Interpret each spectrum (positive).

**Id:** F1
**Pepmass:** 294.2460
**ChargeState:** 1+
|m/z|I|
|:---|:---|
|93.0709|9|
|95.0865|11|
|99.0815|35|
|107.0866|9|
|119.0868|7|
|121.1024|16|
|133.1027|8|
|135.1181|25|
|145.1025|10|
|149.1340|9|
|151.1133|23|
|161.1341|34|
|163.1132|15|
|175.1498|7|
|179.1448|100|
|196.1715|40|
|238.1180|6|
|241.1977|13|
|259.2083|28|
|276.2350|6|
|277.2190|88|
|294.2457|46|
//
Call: Ion formula probably C18H32NO2+. It comes off at 651 s.
Peak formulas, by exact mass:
- 93.0709 C7H9+
- 95.0865 C7H11+
- 99.0815 C6H11O+
- 107.0866 C8H11+
- 119.0868 C9H11+
- 121.1024 C9H13+
- 133.1027 C10H13+
- 135.1181 C10H15+
- 145.1025 C11H13+
- 149.1340 C11H17+
- 151.1133 C10H15O+
- 161.1341 C12H17+
- 163.1132 C11H15O+
- 175.1498 C13H19+
- 179.1448 C12H19O+
- 196.1715 C12H22NO+
- 241.1977 C18H25+
- 259.2083 C18H27O+
- 276.2350 C18H30NO+
- 277.2190 C18H29O2+
- 294.2457 precursor

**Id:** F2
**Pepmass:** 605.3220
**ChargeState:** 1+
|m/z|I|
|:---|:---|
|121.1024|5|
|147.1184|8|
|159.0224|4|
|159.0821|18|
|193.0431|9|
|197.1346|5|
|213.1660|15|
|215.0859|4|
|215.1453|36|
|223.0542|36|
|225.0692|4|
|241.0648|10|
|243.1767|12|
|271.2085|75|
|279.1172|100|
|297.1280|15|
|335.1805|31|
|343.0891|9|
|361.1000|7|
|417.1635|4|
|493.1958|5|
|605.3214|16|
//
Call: Bis (2,4-di-tert-butylphenyl) pentaerythritol diphosphite, CC(C)(C)c1ccc(OP2OCC3(CO2)COP(Oc2ccc(C(C)(C)C)cc2C(C)(C)C)OC3)c(C(C)(C)C)c1 or a close isomer (C33H50O6P2, [M+H]+). Class: Benzene and substituted derivatives. It comes off at 652 s.
Chance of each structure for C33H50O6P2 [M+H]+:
- Bis (2,4-di-tert-butylphenyl) pentaerythritol diphosphite, CC(C)(C)c1ccc(OP2OCC3(CO2)COP(Oc2ccc(C(C)(C)C)cc2C(C)(C)C)OC3)c(C(C)(C)C)c1: 38%
- not listed: 62%
Peak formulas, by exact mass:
- 121.1024 C9H13+
- 147.1184 C11H15+
- 159.0224 C6H8O3P+
- 159.0821 C11H11O+
- 197.1346 C15H17+
- 213.1660 C16H21+
- 215.1453 C15H19O+
- 223.0542 C11H12O3P+
- 225.0692 C11H14O3P+
- 243.1767 C17H23O+
- 271.2085 C19H27O+
- 343.0891 C15H21O5P2+
- 361.1000 C15H23O6P2+
- 417.1635 C19H31O6P2+
- 493.1958 C25H35O6P2+
- 605.3214 precursor

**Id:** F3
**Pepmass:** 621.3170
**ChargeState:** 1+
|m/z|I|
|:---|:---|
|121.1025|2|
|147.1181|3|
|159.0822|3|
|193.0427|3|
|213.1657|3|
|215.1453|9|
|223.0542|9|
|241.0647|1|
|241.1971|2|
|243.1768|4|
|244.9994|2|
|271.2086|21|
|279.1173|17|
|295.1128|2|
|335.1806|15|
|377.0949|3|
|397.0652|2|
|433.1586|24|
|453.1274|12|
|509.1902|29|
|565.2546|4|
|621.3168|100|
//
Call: Ion C33H51O7P2+, likely [M+H]+ of C33H50O7P2; structure open. It comes off at 678 s.
Chance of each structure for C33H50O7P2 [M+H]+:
- CC(C)(C)c1ccc(OP2OCC3(CO2)COP(=O)(Oc2ccc(C(C)(C)C)cc2C(C)(C)C)OC3)c(C(C)(C)C)c1: 30%
- CC(C)(C)c1ccc(OP2(=O)OCC3(CO2)COP(=O)(c2ccc(C(C)(C)C)cc2C(C)(C)C)OC3)c(C(C)(C)C)c1 (in silico): 4%
- not listed: 66%
Peak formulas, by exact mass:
- 121.1025 C9H13+
- 147.1181 C11H15+
- 159.0822 C11H11O+
- 213.1657 C16H21+
- 215.1453 C15H19O+
- 223.0542 C11H12O3P+
- 241.0647 C11H14O4P+
- 241.1971 C18H25+
- 243.1768 C17H23O+
- 244.9994 C5H11O7P2+
- 271.2086 C19H27O+
- 377.0949 C15H23O7P2+
- 397.0652 C17H19O7P2+
- 433.1586 C19H31O7P2+
- 453.1274 C21H27O7P2+
- 509.1902 C25H35O7P2+
- 565.2546 C29H43O7P2+
- 621.3168 precursor

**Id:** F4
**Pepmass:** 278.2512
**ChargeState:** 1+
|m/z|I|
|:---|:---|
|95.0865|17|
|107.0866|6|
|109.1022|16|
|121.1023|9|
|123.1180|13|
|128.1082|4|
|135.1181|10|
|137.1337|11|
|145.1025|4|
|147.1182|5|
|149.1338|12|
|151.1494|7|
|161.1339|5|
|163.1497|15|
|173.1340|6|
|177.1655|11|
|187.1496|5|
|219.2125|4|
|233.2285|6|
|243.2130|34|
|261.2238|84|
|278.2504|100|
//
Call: The ion is C18H32NO+. It comes off at 684 s.
Peak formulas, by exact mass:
- 95.0865 C7H11+
- 107.0866 C8H11+
- 109.1022 C8H13+
- 121.1023 C9H13+
- 123.1180 C9H15+
- 128.1082 C7H14NO+
- 135.1181 C10H15+
- 137.1337 C10H17+
- 145.1025 C11H13+
- 147.1182 C11H15+
- 149.1338 C11H17+
- 151.1494 C11H19+
- 161.1339 C12H17+
- 163.1497 C12H19+
- 177.1655 C13H21+
- 219.2125 C16H27+
- 233.2285 C17H29+
- 243.2130 C18H27+
- 261.2238 C18H29O+
- 278.2504 precursor

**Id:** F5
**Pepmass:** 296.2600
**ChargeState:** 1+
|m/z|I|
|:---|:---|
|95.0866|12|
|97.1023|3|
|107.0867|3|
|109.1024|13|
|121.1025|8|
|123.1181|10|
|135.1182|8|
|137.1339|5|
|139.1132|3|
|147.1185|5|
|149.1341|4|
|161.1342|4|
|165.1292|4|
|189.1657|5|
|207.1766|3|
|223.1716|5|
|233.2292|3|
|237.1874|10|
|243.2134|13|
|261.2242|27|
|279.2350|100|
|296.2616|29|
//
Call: The ion is C18H34NO2+. It comes off at 689 s.
Peak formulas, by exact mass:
- 95.0866 C7H11+
- 109.1024 C8H13+
- 121.1025 C9H13+
- 123.1181 C9H15+
- 135.1182 C10H15+
- 137.1339 C10H17+
- 147.1185 C11H15+
- 161.1342 C12H17+
- 223.1716 C14H23O2+
- 237.1874 C15H25O2+
- 243.2134 C18H27+
- 261.2242 C18H29O+
- 279.2350 C18H31O2+
- 296.2616 precursor

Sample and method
Species: Mus musculus
Acquired on: LTQ Orbitrap Velos
Study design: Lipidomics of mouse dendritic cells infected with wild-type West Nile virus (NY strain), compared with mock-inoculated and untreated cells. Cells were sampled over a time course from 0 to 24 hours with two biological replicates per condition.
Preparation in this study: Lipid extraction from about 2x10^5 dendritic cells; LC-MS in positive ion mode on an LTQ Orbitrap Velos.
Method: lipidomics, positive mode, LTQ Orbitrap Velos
Time: 0 h
Material: dendritic cells
Treatment: untreated
Study: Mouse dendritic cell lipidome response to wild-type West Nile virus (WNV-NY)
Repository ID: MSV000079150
